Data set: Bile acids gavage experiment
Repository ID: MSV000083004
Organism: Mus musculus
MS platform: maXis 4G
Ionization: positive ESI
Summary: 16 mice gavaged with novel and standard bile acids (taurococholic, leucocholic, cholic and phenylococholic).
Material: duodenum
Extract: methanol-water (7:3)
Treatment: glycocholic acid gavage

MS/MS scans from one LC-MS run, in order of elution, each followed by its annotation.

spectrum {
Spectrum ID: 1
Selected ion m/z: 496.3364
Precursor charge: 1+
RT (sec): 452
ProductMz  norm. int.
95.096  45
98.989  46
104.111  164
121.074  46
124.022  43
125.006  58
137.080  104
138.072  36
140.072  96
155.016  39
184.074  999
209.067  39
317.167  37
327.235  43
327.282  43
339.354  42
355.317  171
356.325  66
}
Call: Ion formula C24H51NO7P+; adduct and structure open. Class: Glycerophospholipids. (p = 0.98)

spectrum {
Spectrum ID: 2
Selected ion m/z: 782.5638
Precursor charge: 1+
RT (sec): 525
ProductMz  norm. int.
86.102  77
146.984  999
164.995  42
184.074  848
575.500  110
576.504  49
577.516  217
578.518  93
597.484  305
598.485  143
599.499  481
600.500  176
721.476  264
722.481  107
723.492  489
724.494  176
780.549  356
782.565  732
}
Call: C42H82NNaO8P+; most likely C42H82NO8P as [M+Na]+. No structure assigned. Class: Glycerophospholipids. (p = 0.93)

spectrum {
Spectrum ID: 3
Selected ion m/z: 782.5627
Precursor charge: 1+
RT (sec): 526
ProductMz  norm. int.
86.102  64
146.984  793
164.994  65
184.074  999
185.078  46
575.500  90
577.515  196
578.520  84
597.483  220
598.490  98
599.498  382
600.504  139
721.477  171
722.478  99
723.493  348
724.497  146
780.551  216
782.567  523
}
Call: Assigned ions: 723.493 C39H73NaO8P+, 599.498 C37H68NaO4+, 577.515 C35H70NaO4+, 575.500 C35H68NaO4+, 146.984 C4H4O4P+. Ion formula C42H82NNaO8P+; adduct and structure open. (p = 1.00)

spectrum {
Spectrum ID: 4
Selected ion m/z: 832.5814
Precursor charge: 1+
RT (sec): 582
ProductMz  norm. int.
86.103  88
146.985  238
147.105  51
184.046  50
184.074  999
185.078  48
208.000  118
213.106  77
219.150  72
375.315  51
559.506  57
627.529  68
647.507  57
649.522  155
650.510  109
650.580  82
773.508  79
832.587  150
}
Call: C48H83NO8P+; most likely C48H82NO8P as [M+H]+. No structure assigned. Class: Glycerophospholipids. (p = 0.91)

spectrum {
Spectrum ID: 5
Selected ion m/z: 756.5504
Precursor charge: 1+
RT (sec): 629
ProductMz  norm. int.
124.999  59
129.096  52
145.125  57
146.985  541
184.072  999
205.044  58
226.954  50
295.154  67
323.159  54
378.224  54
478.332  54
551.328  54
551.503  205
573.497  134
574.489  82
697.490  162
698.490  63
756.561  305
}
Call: C42H79NO8P+; most likely C42H78NO8P as [M+H]+. No structure assigned. (p = 1.00)

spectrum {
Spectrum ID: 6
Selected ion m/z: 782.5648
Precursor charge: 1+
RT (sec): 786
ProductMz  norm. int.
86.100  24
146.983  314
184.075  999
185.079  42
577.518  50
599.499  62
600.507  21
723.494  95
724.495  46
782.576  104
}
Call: Ion formula C42H82NNaO8P+; adduct and structure open. Class: Glycerophospholipids. (p = 0.97)
